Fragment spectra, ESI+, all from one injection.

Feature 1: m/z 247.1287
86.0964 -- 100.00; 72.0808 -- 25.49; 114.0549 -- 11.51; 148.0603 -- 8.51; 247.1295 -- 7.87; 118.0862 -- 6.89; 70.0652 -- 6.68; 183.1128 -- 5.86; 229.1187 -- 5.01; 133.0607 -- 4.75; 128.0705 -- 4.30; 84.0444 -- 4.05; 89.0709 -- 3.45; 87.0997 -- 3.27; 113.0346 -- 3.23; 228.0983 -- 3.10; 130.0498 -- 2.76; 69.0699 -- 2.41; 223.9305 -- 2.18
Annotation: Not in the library, but it fragments like Leu-Glu (CC(C)CC(N)C(=O)NC(CCC(=O)O)C(=O)O) offset by -14.0157 = -CH2. 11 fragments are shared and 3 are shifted. Likely C10H18N2O5, observed as [M+H]+. Treat the relationship as a lead only. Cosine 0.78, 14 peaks. RT 0.4 min.
Peak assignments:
- 69.0699 = C5H9+
- 70.0652 = C4H8N+
- 72.0808 = C4H10N+
- 84.0444 = C4H6NO+
- 86.0964 = C5H12N+
- 118.0862 = C5H12NO2+
- 130.0498 = C5H8NO3+
- 133.0607 = C4H9N2O3+
- 148.0603 = C5H10NO4+ (loss of C5H9NO)
- 229.1187 = C10H17N2O4+ (loss of H2O)
- 247.1295 = precursor

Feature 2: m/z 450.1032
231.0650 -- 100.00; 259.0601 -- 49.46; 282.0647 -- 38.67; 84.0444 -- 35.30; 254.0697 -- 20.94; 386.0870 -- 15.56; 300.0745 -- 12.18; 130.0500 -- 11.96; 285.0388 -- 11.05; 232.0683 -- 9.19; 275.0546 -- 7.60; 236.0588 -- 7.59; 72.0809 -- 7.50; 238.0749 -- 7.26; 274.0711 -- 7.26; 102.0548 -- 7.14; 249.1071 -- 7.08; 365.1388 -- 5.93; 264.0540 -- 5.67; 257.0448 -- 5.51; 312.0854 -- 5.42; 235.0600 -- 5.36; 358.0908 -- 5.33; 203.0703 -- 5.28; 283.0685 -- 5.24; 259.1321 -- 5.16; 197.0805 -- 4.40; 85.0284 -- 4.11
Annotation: Likely formula C20H19NO11 ([M+H]+, ion C20H20NO11+). Likely class: Carboxylic acids and derivatives. RT 2.8 min.
Peak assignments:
- 72.0809 = C4H10N+
- 84.0444 = C4H6NO+
- 85.0284 = C4H5O2+
- 102.0548 = C4H8NO2+
- 130.0500 = C5H8NO3+
- 197.0805 = C10H13O4+
- 203.0703 = C12H11O3+
- 231.0650 = C13H11O4+
- 235.0600 = C12H11O5+
- 257.0448 = C14H9O5+
- 259.0601 = C14H11O5+
- 274.0711 = C14H12NO5+
- 275.0546 = C14H11O6+
- 285.0388 = C15H9O6+
- 312.0854 = C17H14NO5+
- 358.0908 = C18H16NO7+ (loss of C2H4O4)
- 386.0870 = C19H16NO8+ (loss of CH2O2 + H2O)

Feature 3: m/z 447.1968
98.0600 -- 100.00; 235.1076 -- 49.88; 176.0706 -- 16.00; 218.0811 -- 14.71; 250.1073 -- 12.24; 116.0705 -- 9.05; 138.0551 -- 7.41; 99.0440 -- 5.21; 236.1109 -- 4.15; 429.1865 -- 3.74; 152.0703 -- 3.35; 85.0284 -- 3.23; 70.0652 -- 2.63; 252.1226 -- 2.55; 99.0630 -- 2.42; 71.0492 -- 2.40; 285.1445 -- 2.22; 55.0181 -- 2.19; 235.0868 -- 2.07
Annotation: Likely formula C19H30N2O10 ([M+H]+, ion C19H31N2O10+). RT 0.5 min.
Peak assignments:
- 98.0600 = C5H8NO+
- 99.0440 = C5H7O2+
- 116.0705 = C5H10NO2+
- 138.0551 = C7H8NO2+
- 176.0706 = C10H10NO2+
- 218.0811 = C12H12NO3+
- 235.1076 = C12H15N2O3+
- 250.1073 = C13H16NO4+

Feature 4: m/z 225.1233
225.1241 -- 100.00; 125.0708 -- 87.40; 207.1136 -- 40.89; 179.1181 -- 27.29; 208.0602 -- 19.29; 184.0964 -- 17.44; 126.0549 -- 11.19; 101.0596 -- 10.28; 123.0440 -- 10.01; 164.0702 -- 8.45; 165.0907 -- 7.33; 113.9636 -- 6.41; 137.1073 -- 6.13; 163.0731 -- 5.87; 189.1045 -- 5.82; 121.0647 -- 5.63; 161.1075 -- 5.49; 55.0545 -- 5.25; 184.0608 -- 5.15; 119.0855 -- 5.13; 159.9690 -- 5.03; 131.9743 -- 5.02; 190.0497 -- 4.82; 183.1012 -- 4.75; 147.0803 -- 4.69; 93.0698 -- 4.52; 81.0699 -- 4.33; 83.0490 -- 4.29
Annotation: Tentative composition C11H17N2O3+. RT 2.5 min.
Peak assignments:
- 55.0545 = C4H7+
- 81.0699 = C6H9+
- 83.0490 = C5H7O+
- 93.0698 = C7H9+
- 101.0596 = C5H9O2+
- 119.0855 = C9H11+
- 121.0647 = C8H9O+
- 123.0440 = C7H7O2+
- 125.0708 = C6H9N2O+
- 126.0549 = C6H8NO2+ (loss of C5H9NO)
- 137.1073 = C8H13N2+ (loss of C3H4O3)
- 147.0803 = C10H11O+ (loss of CH6N2O2)
- 161.1075 = C10H13N2+ (loss of CH2O2 + H2O)
- 164.0702 = C9H10NO2+ (loss of C2H7NO)
- 165.0907 = C10H13O2+ (loss of CH4N2O)
- 179.1181 = C10H15N2O+ (loss of CH2O2)
- 183.1012 = C10H15O3+ (loss of CH2N2)
- 184.0964 = C9H14NO3+ (loss of C2H3N)
- 207.1136 = C11H15N2O2+ (loss of H2O)
- 225.1241 = precursor

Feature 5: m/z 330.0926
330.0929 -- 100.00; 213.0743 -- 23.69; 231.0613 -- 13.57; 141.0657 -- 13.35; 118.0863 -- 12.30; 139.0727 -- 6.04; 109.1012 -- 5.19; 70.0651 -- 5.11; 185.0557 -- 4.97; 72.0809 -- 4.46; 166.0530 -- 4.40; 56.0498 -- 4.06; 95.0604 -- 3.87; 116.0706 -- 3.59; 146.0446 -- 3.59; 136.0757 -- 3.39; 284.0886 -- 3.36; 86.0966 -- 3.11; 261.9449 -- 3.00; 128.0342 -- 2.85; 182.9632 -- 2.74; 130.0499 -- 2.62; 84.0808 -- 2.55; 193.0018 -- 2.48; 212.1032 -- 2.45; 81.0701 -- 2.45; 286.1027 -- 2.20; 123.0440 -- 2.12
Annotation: Best formula C12H15N3O8 as [M+H]+; not identified further. RT 0.4 min.
Peak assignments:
- 56.0498 = C3H6N+
- 70.0651 = C4H8N+
- 72.0809 = C4H10N+
- 81.0701 = C6H9+
- 84.0808 = C5H10N+
- 86.0966 = C5H12N+
- 95.0604 = C5H7N2+
- 109.1012 = C8H13+
- 116.0706 = C5H10NO2+
- 118.0863 = C5H12NO2+
- 123.0440 = C7H7O2+
- 128.0342 = C5H6NO3+
- 130.0499 = C5H8NO3+
- 136.0757 = C8H10NO+
- 141.0657 = C6H9N2O2+
- 146.0446 = C5H8NO4+
- 166.0530 = C11H6N2+•
- 185.0557 = C7H9N2O4+
- 212.1032 = C9H14N3O3+
- 213.0743 = C8H11N3O4+•
- 231.0613 = C8H11N2O6+ (loss of C4H5NO2)
- 286.1027 = C11H16N3O6+ (loss of CO2)
- 330.0929 = precursor

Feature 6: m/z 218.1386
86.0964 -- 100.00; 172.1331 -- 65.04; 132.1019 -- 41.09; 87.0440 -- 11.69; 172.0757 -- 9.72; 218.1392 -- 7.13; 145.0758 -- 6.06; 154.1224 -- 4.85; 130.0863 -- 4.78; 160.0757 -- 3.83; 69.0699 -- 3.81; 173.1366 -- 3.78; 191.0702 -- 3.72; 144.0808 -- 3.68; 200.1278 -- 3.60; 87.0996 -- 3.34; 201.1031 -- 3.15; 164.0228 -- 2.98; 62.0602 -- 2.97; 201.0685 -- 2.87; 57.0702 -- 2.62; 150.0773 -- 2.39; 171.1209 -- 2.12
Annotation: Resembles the [M+H]+ spectrum of 3-hydroxybutyroyl 2-aminopentanoic acid (CCCC(NC(=O)CC(C)O)C(=O)O, m/z 204.1230); the precursor differs by +CH2. 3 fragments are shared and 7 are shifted. So [M+H]+ of C10H19NO4. Likely change: one more CH2 (methylated form or homolog). The scaffold is a hypothesis. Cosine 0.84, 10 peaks. RT 2.8 min.
Peak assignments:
- 86.0964 = C5H12N+
- 87.0440 = C4H7O2+
- 130.0863 = C6H12NO2+ (loss of C4H8O2)
- 132.1019 = C6H14NO2+ (loss of C4H6O2)
- 154.1224 = C9H16NO+ (loss of CH2O2 + H2O)
- 172.1331 = C9H18NO2+ (loss of CH2O2)
- 200.1278 = C10H18NO3+ (loss of H2O)
- 218.1392 = precursor

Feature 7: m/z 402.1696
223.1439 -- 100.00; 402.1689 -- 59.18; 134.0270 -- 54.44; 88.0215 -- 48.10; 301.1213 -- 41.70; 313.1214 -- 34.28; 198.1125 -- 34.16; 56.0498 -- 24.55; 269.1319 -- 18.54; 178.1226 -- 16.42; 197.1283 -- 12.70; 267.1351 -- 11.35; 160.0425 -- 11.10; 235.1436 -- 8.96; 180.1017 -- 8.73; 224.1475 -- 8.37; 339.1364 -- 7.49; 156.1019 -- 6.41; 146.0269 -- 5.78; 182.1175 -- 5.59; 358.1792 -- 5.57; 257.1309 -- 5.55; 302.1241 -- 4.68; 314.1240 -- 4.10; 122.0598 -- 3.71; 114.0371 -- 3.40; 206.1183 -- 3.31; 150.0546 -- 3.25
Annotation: Likely formula C17H27N3O6S ([M+H]+, ion C17H28N3O6S+). RT 2.4 min.
Peak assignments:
- 56.0498 = C3H6N+
- 88.0215 = C3H6NS+
- 134.0270 = C4H8NO2S+
- 146.0269 = C5H8NO2S+
- 156.1019 = C8H14NO2+
- 160.0425 = C6H10NO2S+
- 178.1226 = C11H16NO+
- 180.1017 = C10H14NO2+
- 182.1175 = C10H16NO2+
- 197.1283 = C10H17N2O2+
- 198.1125 = C10H16NO3+
- 223.1439 = C12H19N2O2+
- 235.1436 = C13H19N2O2+
- 257.1309 = C12H21N2O2S+
- 269.1319 = C13H21N2O2S+
- 301.1213 = C13H21N2O4S+
- 313.1214 = C14H21N2O4S+ (loss of C3H7NO2)
- 339.1364 = C16H23N2O4S+ (loss of CH5NO2)
- 358.1792 = C16H28N3O4S+ (loss of CO2)
- 402.1689 = precursor

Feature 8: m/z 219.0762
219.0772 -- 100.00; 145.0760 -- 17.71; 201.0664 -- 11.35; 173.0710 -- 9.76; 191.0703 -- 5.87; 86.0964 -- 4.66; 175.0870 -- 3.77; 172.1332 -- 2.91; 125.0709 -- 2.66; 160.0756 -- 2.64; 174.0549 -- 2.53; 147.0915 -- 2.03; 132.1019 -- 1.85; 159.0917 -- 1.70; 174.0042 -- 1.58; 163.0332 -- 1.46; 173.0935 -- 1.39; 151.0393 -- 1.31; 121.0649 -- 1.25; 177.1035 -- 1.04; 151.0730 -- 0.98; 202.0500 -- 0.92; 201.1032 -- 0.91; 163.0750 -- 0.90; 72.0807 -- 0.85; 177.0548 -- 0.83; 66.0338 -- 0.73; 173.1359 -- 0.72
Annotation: Likely formula C11H10N2O3 ([M+H]+, ion C11H11N2O3+). RT 2.9 min.
Peak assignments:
- 66.0338 = C4H4N+
- 121.0649 = C8H9O+ (loss of C3H2N2O2)
- 145.0760 = C9H9N2+ (loss of C2H2O3)
- 147.0915 = C9H11N2+ (loss of C2O3)
- 151.0393 = C8H7O3+ (loss of C3H4N2)
- 160.0756 = C10H10NO+ (loss of CHNO2)
- 163.0750 = C10H11O2+ (loss of CN2O)
- 173.0710 = C10H9N2O+ (loss of CH2O2)
- 174.0549 = C10H8NO2+ (loss of CH3NO)
- 175.0870 = C10H11N2O+ (loss of CO2)
- 177.0548 = C10H9O3+ (loss of CH2N2)
- 201.0664 = C11H9N2O2+ (loss of H2O)
- 202.0500 = C11H8NO3+ (loss of NH3)
- 219.0772 = precursor

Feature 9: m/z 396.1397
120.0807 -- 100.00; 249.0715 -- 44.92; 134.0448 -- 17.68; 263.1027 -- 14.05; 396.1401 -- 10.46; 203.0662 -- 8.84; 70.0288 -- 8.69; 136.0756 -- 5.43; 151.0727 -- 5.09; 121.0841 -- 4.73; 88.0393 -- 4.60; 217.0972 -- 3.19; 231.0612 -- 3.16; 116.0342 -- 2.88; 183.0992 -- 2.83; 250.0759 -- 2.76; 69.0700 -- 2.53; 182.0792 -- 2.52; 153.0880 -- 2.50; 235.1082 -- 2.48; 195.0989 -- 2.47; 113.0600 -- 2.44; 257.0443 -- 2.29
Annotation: Likely formula C17H21N3O8 ([M+H]+, ion C17H22N3O8+). RT 0.6 min.
Candidates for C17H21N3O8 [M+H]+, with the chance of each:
- 0.10 Phe-Asp-Asp, NC(Cc1ccccc1)C(=O)NC(CC(=O)O)C(=O)NC(CC(=O)O)C(=O)O
- 0.08 NC(Cc1ccccc1)C(=O)NC(CC(=O)NC(CC(=O)O)C(=O)O)C(=O)O (in silico)
- 0.82 not listed
Peak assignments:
- 70.0288 = C3H4NO+
- 88.0393 = C3H6NO2+
- 120.0807 = C8H10N+
- 134.0448 = C4H8NO4+
- 136.0756 = C8H10NO+
- 203.0662 = C7H11N2O5+
- 249.0715 = C8H13N2O7+
- 263.1027 = C13H15N2O4+
- 396.1401 = precursor

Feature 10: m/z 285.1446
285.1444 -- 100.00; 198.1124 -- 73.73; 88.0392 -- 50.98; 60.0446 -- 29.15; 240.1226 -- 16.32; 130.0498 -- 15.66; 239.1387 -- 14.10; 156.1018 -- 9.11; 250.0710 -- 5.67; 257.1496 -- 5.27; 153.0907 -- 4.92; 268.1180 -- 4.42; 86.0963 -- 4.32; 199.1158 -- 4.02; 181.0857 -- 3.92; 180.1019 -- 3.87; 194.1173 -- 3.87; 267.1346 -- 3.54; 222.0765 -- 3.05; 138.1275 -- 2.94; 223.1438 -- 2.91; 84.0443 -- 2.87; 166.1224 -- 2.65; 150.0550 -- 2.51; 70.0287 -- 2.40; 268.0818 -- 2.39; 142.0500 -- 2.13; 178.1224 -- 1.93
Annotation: The ion is C13H21N2O5+. RT 2.5 min.
Peak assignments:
- 60.0446 = C2H6NO+
- 86.0963 = C5H12N+
- 88.0392 = C3H6NO2+
- 130.0498 = C5H8NO3+
- 153.0907 = C9H13O2+
- 156.1018 = C8H14NO2+
- 180.1019 = C10H14NO2+
- 181.0857 = C10H13O3+
- 194.1173 = C11H16NO2+ (loss of C2H5NO3)
- 198.1124 = C10H16NO3+ (loss of C3H5NO2)
- 222.0765 = C11H12NO4+ (loss of C2H9NO)
- 239.1387 = C12H19N2O3+ (loss of CH2O2)
- 240.1226 = C12H18NO4+ (loss of CH3NO)
- 257.1496 = C12H21N2O4+ (loss of CO)
- 267.1346 = C13H19N2O4+ (loss of H2O)
- 268.1180 = C13H18NO5+ (loss of NH3)
- 285.1444 = precursor

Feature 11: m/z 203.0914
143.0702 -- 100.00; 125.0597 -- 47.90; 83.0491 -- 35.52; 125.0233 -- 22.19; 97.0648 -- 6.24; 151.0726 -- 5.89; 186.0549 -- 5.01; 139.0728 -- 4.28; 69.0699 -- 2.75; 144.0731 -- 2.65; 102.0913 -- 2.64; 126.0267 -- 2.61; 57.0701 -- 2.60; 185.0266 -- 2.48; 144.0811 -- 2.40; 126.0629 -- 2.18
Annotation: Likely formula C9H14O5 ([M+H]+, ion C9H15O5+). RT 2.3 min.
Peak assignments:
- 83.0491 = C5H7O+
- 97.0648 = C6H9O+
- 125.0233 = C6H5O3+ (loss of C3H10O2)
- 125.0597 = C7H9O2+ (loss of C2H6O3)
- 143.0702 = C7H11O3+ (loss of C2H4O2)

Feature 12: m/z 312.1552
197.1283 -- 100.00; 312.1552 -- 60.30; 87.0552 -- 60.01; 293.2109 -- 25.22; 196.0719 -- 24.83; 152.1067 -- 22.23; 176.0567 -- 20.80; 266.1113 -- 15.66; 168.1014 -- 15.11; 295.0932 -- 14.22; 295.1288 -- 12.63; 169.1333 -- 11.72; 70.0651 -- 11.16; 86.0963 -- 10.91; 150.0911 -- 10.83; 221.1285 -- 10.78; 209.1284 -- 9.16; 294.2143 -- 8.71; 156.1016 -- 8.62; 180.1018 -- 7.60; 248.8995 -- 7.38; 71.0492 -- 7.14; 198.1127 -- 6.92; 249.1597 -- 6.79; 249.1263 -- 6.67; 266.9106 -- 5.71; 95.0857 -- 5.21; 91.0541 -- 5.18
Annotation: The ion is C14H22N3O5+. RT 2.3 min.
Peak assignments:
- 70.0651 = C4H8N+
- 71.0492 = C4H7O+
- 86.0963 = C5H12N+
- 87.0552 = C3H7N2O+
- 91.0541 = C7H7+
- 95.0857 = C7H11+
- 150.0911 = C9H12NO+
- 152.1067 = C9H14NO+
- 156.1016 = C8H14NO2+
- 168.1014 = C9H14NO2+
- 169.1333 = C9H17N2O+
- 180.1018 = C10H14NO2+
- 196.0719 = C8H10N3O3+
- 197.1283 = C10H17N2O2+
- 198.1127 = C10H16NO3+
- 209.1284 = C11H17N2O2+
- 221.1285 = C12H17N2O2+ (loss of C2H5NO3)
- 295.1288 = C14H19N2O5+ (loss of NH3)
- 312.1552 = precursor

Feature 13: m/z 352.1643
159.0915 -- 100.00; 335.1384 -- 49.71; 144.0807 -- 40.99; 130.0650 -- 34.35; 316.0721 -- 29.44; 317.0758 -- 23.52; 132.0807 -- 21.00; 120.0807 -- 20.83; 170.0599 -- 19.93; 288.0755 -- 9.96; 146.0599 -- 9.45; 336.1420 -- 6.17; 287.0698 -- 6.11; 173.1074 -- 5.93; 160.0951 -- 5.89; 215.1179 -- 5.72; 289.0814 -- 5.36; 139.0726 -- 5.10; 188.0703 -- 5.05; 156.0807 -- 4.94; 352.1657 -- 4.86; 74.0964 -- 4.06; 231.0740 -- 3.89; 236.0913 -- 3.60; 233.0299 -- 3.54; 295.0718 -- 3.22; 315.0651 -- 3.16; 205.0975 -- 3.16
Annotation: Level 3: C20H21N3O3 | [M+H]+ | Trp-Phe or isomer | NC(Cc1c[nH]c2ccccc12)C(=O)NC(Cc1ccccc1)C(=O)O. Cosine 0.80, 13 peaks. RT 3.5 min.
Peak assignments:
- 120.0807 = C8H10N+
- 130.0650 = C9H8N+
- 132.0807 = C9H10N+
- 144.0807 = C10H10N+
- 146.0599 = C9H8NO+
- 159.0915 = C10H11N2+
- 170.0599 = C11H8NO+
- 188.0703 = C11H10NO2+
- 335.1384 = C20H19N2O3+ (loss of NH3)
- 352.1657 = precursor

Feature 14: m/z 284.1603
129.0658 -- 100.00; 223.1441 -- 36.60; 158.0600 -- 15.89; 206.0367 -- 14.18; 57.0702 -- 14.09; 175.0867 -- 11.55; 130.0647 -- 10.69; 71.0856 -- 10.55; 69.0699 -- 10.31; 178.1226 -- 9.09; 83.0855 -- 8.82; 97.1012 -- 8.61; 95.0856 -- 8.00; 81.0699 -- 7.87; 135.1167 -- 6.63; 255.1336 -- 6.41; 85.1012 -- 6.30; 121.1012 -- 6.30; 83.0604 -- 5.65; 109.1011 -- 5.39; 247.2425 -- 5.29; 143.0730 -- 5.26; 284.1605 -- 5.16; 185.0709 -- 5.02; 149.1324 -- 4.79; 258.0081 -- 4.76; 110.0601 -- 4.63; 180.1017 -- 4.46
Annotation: C13H22N3O4+ fits the precursor and fragments; [M+H]+ of C13H21N3O4. Structure not assigned. RT 1.2 min.
Peak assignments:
- 57.0702 = C4H9+
- 69.0699 = C5H9+
- 71.0856 = C5H11+
- 81.0699 = C6H9+
- 83.0604 = C4H7N2+
- 83.0855 = C6H11+
- 85.1012 = C6H13+
- 95.0856 = C7H11+
- 97.1012 = C7H13+
- 109.1011 = C8H13+
- 110.0601 = C6H8NO+
- 121.1012 = C9H13+
- 129.0658 = C5H9N2O2+
- 130.0647 = C9H8N+
- 135.1167 = C10H15+
- 149.1324 = C11H17+
- 158.0600 = C10H8NO+
- 175.0867 = C10H11N2O+
- 178.1226 = C11H16NO+
- 180.1017 = C10H14NO2+
- 185.0709 = C11H9N2O+ (loss of C2H13NO3)
- 223.1441 = C12H19N2O2+ (loss of CH3NO2)
- 255.1336 = C12H19N2O4+ (loss of CH3N)
- 284.1605 = precursor

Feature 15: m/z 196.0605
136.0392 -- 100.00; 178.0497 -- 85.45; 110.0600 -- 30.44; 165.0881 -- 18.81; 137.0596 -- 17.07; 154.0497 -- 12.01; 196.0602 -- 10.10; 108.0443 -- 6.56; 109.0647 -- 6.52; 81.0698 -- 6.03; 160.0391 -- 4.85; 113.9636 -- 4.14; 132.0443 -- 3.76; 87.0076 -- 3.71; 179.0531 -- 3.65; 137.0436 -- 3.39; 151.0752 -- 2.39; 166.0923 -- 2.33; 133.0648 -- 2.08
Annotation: Level 3: related to the [M+H]+ ion of DIBOA, O=C1C(O)Oc2ccccc2N1O, with +CH2 (+14.0157 Da). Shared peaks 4, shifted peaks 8. Likely C9H9NO4, observed as [M+H]+. The link is tentative. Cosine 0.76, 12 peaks. RT 1.4 min.
Peak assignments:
- 108.0443 = C6H6NO+ (loss of C3H4O3)
- 109.0647 = C7H9O+ (loss of C2HNO3)
- 132.0443 = C8H6NO+ (loss of CH2O2 + H2O)
- 136.0392 = C7H6NO2+ (loss of C2H4O2)
- 137.0596 = C8H9O2+ (loss of CHNO2)
- 154.0497 = C7H8NO3+ (loss of C2H2O)
- 178.0497 = C9H8NO3+ (loss of H2O)
- 196.0602 = precursor

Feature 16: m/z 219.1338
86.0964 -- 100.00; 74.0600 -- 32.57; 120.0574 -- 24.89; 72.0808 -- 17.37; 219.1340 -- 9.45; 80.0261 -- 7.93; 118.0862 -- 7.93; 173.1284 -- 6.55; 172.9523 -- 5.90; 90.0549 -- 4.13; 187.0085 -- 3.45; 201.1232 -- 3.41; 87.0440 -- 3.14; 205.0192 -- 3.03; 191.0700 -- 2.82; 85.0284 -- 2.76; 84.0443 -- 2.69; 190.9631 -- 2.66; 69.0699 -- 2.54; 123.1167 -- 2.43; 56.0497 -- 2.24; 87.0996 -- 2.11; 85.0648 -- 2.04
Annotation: Likely formula C9H18N2O4 ([M+H]+, ion C9H19N2O4+). RT 0.4 min.
Candidates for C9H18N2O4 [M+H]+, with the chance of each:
- 0.15 Leu-Ser, CC(C)CC(N)C(=O)NC(CO)C(=O)O
- 0.07 isoleucylserine, CCC(C)C(N)C(=O)NC(CO)C(=O)O
- 0.78 not listed
Peak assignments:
- 72.0808 = C4H10N+
- 74.0600 = C3H8NO+
- 86.0964 = C5H12N+
- 90.0549 = C3H8NO2+
- 118.0862 = C5H12NO2+
- 120.0574 = C8H8O+•
- 173.1284 = C8H17N2O2+ (loss of CH2O2)
- 219.1340 = precursor

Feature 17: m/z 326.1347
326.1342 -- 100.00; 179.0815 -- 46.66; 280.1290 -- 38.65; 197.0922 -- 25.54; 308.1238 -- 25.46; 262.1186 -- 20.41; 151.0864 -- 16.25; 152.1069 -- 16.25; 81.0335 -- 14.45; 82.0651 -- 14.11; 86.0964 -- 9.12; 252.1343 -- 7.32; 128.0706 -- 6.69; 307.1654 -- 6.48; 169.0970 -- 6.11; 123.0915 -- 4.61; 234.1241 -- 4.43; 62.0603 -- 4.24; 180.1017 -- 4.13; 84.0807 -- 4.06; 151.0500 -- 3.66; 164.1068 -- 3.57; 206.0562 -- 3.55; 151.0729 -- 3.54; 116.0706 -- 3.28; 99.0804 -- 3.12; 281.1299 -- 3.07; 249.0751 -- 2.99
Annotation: Likely formula C14H19N3O6 ([M+H]+, ion C14H20N3O6+). Likely class: Carboxylic acids and derivatives. RT 3.4 min.
Peak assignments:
- 62.0603 = C2H8NO+
- 81.0335 = C5H5O+
- 82.0651 = C5H8N+
- 84.0807 = C5H10N+
- 86.0964 = C5H12N+
- 99.0804 = C6H11O+
- 116.0706 = C5H10NO2+
- 123.0915 = C7H11N2+
- 128.0706 = C6H10NO2+
- 151.0500 = C7H7N2O2+
- 151.0864 = C8H11N2O+
- 152.1069 = C9H14NO+
- 164.1068 = C10H14NO+
- 169.0970 = C8H13N2O2+
- 179.0815 = C9H11N2O2+
- 180.1017 = C10H14NO2+
- 197.0922 = C9H13N2O3+
- 206.0562 = C9H8N3O3+
- 234.1241 = C12H16N3O2+ (loss of C2H4O4)
- 249.0751 = C13H13O5+ (loss of CH7N3O)
- 252.1343 = C12H18N3O3+ (loss of C2H2O3)
- 262.1186 = C13H16N3O3+ (loss of CH2O2 + H2O)
- 280.1290 = C13H18N3O4+ (loss of CH2O2)
- 308.1238 = C14H18N3O5+ (loss of H2O)
- 326.1342 = precursor

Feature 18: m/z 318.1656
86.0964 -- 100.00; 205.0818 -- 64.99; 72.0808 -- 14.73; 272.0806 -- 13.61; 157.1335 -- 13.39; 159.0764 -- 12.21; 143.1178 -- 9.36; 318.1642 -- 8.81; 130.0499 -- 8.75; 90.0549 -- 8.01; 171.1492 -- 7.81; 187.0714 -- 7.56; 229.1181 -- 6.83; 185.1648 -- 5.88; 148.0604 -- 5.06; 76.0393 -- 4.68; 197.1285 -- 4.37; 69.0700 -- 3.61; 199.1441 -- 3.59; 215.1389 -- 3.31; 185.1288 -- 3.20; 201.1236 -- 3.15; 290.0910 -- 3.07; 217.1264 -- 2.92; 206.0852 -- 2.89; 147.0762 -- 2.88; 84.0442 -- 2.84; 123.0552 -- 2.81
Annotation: Likely formula C13H23N3O6 ([M+H]+, ion C13H24N3O6+). RT 0.5 min.
Peak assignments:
- 72.0808 = C4H10N+
- 76.0393 = C2H6NO2+
- 86.0964 = C5H12N+
- 90.0549 = C3H8NO2+
- 130.0499 = C5H8NO3+
- 143.1178 = C7H15N2O+
- 148.0604 = C5H10NO4+
- 157.1335 = C8H17N2O+
- 159.0764 = C6H11N2O3+
- 171.1492 = C9H19N2O+
- 185.1648 = C10H21N2O+
- 187.0714 = C7H11N2O4+
- 197.1285 = C10H17N2O2+
- 205.0818 = C7H13N2O5+
- 229.1181 = C10H17N2O4+ (loss of C3H7NO2)
- 318.1642 = precursor

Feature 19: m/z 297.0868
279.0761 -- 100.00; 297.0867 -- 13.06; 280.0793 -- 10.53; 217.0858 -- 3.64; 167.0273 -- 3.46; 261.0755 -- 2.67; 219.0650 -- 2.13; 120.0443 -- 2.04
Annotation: Likely formula C16H12N2O4 ([M+H]+, ion C16H13N2O4+). RT 3.6 min.
Candidates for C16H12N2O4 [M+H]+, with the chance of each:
- 0.13 3-hydroxy-3-(3-hydroxy-2-oxo-1H-indol-3-yl)-1H-indol-2-one, O=C1Nc2ccccc2C1(O)C1(O)C(=O)Nc2ccccc21
- 0.87 not listed
Peak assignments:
- 279.0761 = C16H11N2O3+ (loss of H2O)
- 297.0867 = precursor

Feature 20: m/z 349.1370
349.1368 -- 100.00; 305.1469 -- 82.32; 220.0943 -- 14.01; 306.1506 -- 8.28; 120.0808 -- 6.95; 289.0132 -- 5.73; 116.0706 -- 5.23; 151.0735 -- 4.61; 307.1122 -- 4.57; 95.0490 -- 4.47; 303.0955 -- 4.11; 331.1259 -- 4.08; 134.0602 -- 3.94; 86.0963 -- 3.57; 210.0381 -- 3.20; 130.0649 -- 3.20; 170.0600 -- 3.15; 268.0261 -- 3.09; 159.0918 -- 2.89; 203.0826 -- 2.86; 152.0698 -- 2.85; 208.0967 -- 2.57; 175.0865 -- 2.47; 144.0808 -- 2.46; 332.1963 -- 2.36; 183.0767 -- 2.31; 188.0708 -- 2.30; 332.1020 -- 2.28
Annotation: The ion is C15H22N2NaO6+. This ion alone may not settle the call. RT 3.0 min.
Peak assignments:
- 86.0963 = C5H12N+
- 95.0490 = C6H7O+
- 116.0706 = C5H10NO2+
- 120.0808 = C8H10N+
- 134.0602 = C8H8NO+
- 151.0735 = C7H12NaO2+
- 220.0943 = C10H15NNaO3+
- 303.0955 = C13H16N2NaO5+ (loss of C2H6O)
- 305.1469 = C14H22N2NaO4+ (loss of CO2)
- 331.1259 = C15H20N2NaO5+ (loss of H2O)
- 349.1368 = precursor

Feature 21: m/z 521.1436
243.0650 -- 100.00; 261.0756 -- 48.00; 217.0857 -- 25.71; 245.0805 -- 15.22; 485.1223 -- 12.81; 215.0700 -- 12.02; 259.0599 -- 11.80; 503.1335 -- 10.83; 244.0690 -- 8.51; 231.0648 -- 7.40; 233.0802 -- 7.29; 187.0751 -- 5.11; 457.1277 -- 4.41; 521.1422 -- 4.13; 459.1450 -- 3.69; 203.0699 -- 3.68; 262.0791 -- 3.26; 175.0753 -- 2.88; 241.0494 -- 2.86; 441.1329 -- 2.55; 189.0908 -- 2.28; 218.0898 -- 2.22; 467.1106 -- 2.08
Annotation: Tentative composition C28H25O10+. RT 3.5 min.
Peak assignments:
- 187.0751 = C12H11O2+
- 215.0700 = C13H11O3+
- 217.0857 = C13H13O3+
- 231.0648 = C13H11O4+
- 233.0802 = C13H13O4+
- 243.0650 = C14H11O4+
- 245.0805 = C14H13O4+
- 259.0599 = C14H11O5+
- 261.0756 = C14H13O5+
- 457.1277 = C27H21O7+ (loss of CH2O2 + H2O)
- 485.1223 = C28H21O8+ (loss of 2 H2O)
- 503.1335 = C28H23O9+ (loss of H2O)
- 521.1422 = precursor

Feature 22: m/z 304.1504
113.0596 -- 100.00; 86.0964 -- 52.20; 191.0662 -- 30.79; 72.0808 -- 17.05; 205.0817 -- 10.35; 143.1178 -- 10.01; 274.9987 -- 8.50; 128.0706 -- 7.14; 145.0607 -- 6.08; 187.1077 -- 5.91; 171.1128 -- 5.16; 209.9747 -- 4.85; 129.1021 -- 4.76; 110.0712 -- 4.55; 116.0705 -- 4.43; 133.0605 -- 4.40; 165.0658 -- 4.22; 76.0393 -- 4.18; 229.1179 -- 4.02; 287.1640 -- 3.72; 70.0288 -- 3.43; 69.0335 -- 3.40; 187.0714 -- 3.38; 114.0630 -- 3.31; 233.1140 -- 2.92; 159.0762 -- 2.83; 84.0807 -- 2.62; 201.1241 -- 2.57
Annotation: Likely formula C12H21N3O6 ([M+H]+, ion C12H22N3O6+). RT 0.4 min.
Peak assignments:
- 72.0808 = C4H10N+
- 76.0393 = C2H6NO2+
- 86.0964 = C5H12N+
- 110.0712 = C5H8N3+
- 113.0596 = C6H9O2+
- 116.0705 = C5H10NO2+
- 128.0706 = C6H10NO2+
- 129.1021 = C6H13N2O+
- 133.0605 = C4H9N2O3+
- 143.1178 = C7H15N2O+
- 145.0607 = C5H9N2O3+
- 165.0658 = C8H9N2O2+
- 171.1128 = C8H15N2O2+
- 187.1077 = C8H15N2O3+
- 191.0662 = C6H11N2O5+
- 205.0817 = C7H13N2O5+ (loss of C5H9NO)
- 229.1179 = C10H17N2O4+ (loss of C2H5NO2)

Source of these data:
Organism or sample type: Alternaria
Acquired on: Q Exactive
Preparation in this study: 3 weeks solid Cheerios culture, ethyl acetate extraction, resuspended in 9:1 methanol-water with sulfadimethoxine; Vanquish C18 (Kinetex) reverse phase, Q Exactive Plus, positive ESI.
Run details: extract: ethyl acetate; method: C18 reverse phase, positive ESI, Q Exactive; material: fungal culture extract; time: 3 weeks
Title: Chemical and Genetic Fungal Diversity
Repository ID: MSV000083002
